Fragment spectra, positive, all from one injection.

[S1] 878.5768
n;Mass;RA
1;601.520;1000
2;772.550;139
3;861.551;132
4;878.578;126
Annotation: Likely formula C45H81O13P ([M+NH4]+, ion C45H85NO13P+). Estimated probability 0.95. Observed at 5.4 min.
Fragment ions: 878.578 C45H85NO13P+ (precursor) | 861.551 C45H82O13P+ | 772.550 C42H79NO9P+ | 601.520 C39H69O4+

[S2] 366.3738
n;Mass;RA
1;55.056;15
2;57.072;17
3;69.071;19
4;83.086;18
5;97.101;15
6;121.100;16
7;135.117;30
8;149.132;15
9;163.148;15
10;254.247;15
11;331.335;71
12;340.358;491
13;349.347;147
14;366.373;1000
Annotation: Ion formula C24H48NO+; adduct and structure open. Estimated probability 0.95. Observed at 5.4 min.
Fragment ions: 366.373 C24H48NO+ (precursor) | 349.347 C24H45O+ | 340.358 C22H46NO+ | 331.335 C24H43+ | 135.117 C10H15+

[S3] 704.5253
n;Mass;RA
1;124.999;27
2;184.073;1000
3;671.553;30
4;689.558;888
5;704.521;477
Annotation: Lipid PC 30:1 (C38H74NO8P, [M+H]+); chains and positions are not fixed. Estimated probability 1.00. Observed at 5.5 min.
Fragment ions: 704.521 C38H75NO8P+ (precursor) | 184.073 C5H15NO4P+

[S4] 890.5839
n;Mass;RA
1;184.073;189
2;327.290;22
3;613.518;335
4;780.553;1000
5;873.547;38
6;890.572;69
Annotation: Ion formula C46H85NO13P+; adduct and structure open. Estimated probability 0.95. Observed at 5.6 min.
Fragment ions: 890.572 C46H85NO13P+ (precursor) | 613.518 C40H69O4+ | 184.073 C5H15NO4P+

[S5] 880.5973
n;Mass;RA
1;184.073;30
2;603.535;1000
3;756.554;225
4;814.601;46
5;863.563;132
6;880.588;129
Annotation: Ion formula C45H87NO13P+; adduct and structure open. Estimated probability 1.00. Observed at 5.8 min.
Fragment ions: 880.588 C45H87NO13P+ (precursor) | 863.563 C45H84O13P+ | 756.554 C42H79NO8P+ | 603.535 C39H71O4+

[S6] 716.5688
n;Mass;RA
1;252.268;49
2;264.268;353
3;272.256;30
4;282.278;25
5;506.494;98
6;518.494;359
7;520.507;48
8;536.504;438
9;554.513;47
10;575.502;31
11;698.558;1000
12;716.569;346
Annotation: Likely formula C40H77NO9 ([M+H]+, ion C40H78NO9+). Estimated probability 0.98. Observed at 6.0 min.
Fragment ions: 716.569 C40H78NO9+ (precursor) | 698.558 C40H76NO8+ | 554.513 C34H68NO4+ | 536.504 C34H66NO3+ | 520.507 C34H66NO2+ | 518.494 C34H64NO2+ | 506.494 C33H64NO2+ | 264.268 C18H34N+ | 252.268 C17H34N+

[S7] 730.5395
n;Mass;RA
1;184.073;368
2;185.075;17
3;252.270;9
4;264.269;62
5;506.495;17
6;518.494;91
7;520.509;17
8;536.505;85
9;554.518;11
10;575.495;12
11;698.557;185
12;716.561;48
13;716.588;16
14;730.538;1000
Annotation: phosphatidylcholine; PC 32:2; C40H76NO8P; [M+H]+. Observed at 6.0 min.
Fragment ions: 730.538 C40H77NO8P+ (precursor) | 536.505 C34H66NO3+ | 520.509 C34H66NO2+ | 518.494 C34H64NO2+ | 506.495 C33H64NO2+ | 264.269 C18H34N+ | 184.073 C5H15NO4P+

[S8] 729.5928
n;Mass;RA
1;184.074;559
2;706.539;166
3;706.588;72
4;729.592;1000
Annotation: sphingomyelin; SM 36:2;O2; C41H81N2O6P; [M+H]+. Observed at 6.1 min.
Fragment ions: 729.592 C41H82N2O6P+ (precursor) | 184.074 C5H15NO4P+

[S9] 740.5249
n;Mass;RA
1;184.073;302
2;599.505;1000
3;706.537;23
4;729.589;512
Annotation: Ion formula C41H75NO8P+; adduct and structure open. Estimated probability 0.95. Observed at 6.1 min.
Fragment ions: 599.505 C39H67O4+ | 184.073 C5H15NO4P+

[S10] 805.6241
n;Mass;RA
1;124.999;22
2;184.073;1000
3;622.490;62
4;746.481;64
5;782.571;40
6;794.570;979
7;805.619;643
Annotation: Likely formula C47H85N2O6P ([M+H]+, ion C47H86N2O6P+). Estimated probability 0.91. Observed at 6.1 min.
Fragment ions: 805.619 C47H86N2O6P+ (precursor) | 184.073 C5H15NO4P+

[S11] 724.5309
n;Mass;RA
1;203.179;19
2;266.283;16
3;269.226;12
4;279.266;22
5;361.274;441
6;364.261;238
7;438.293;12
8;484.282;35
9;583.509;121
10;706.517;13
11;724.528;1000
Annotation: Ion formula C41H75NO7P+; adduct and structure open. Class: Glycerophospholipids. Estimated probability 1.00. Observed at 6.7 min.
Fragment ions: 724.528 C41H75NO7P+ (precursor) | 583.509 C39H67O3+ | 484.282 C25H43NO6P+ | 364.261 C18H39NO4P+ | 361.274 C23H37O3+ | 279.266 C19H35O+ | 203.179 C15H23+

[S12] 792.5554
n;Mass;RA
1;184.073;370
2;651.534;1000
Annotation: Ion formula C45H79NO8P+; adduct and structure open. Estimated probability 0.98. Observed at 6.9 min.
Fragment ions: 651.534 C43H71O4+ | 184.073 C5H15NO4P+

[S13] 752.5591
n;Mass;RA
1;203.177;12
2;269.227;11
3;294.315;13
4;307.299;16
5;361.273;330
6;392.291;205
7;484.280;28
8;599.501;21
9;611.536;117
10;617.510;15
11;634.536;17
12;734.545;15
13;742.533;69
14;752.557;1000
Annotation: Ion formula C43H79NO7P+; adduct and structure open. Estimated probability 0.99. Observed at 7.4 min.
Fragment ions: 752.557 C43H79NO7P+ (precursor) | 734.545 C43H77NO6P+ | 599.501 C39H67O4+ | 484.280 C25H43NO6P+ | 392.291 C20H43NO4P+ | 361.273 C23H37O3+ | 307.299 C21H39O+

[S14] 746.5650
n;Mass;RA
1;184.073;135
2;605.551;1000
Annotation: Ion formula C41H81NO8P+; adduct and structure open. Estimated probability 1.00. Observed at 7.5 min.
Fragment ions: 605.551 C39H73O4+ | 184.073 C5H15NO4P+

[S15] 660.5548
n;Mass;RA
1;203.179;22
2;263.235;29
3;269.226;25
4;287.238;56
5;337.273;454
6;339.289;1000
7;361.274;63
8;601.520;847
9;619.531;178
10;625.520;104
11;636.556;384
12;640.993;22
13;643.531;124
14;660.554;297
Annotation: Ion formula C41H74NO5+; adduct and structure open. Estimated probability 1.00. Observed at 7.7 min.
Fragment ions: 660.554 C41H74NO5+ (precursor) | 643.531 C41H71O5+ | 625.520 C41H69O4+ | 619.531 C39H71O5+ | 601.520 C39H69O4+ | 361.274 C23H37O3+ | 339.289 C21H39O3+ | 337.273 C21H37O3+ | 287.238 C20H31O+

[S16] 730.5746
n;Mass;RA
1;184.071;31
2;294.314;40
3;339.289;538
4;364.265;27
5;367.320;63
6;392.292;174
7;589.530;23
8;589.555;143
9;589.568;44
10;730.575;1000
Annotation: Ion formula C41H81NO7P+; adduct and structure open. Estimated probability 1.00. Observed at 7.8 min.
Fragment ions: 730.575 C41H81NO7P+ (precursor) | 589.568 C36H78O3P+ | 589.555 C39H73O3+ | 589.530 C35H74O4P+ | 367.320 C23H43O3+ | 364.265 C25H34NO+ | 339.289 C21H39O3+ | 294.314 C20H40N+

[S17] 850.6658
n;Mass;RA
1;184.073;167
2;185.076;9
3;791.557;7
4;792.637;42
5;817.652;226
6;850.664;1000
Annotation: [M+H]+ of PC O-42:5, C50H92NO7P (rule-based lipid annotation). Only the total of carbons and double bonds is known. Observed at 7.9 min.
Fragment ions: 850.664 C50H93NO7P+ (precursor) | 184.073 C5H15NO4P+

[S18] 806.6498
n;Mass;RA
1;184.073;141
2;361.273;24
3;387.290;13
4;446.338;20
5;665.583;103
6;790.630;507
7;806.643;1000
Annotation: Lipid HexCer 40:1;O2 (C46H89NO8, [M+Na]+); chains and positions are not fixed. Another ion of the same compound would help confirm this. Estimated probability 0.92. Observed at 7.9 min.

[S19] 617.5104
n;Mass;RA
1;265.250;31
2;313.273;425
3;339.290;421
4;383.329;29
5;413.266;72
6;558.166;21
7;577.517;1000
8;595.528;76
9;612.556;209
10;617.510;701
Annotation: Best ion formula, uncertain: C37H70NaO5+. Observed at 8.1 min.
Fragment ions: 617.510 C37H70NaO5+ (precursor) | 313.273 C19H37O3+

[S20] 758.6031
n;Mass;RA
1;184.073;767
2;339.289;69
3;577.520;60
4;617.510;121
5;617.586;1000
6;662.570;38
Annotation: Ion formula C43H85NO7P+; adduct and structure open. Class: Glycerophospholipids. Estimated probability 0.98. Observed at 8.1 min.
Fragment ions: 617.586 C41H77O3+ | 577.520 C37H69O4+ | 339.289 C21H39O3+ | 184.073 C5H15NO4P+

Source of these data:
Organism or sample type: Mus musculus
Material: plasma
Time: 10 months
Treatment: maternal Mediterranean high-fat diet, no BPA
Title: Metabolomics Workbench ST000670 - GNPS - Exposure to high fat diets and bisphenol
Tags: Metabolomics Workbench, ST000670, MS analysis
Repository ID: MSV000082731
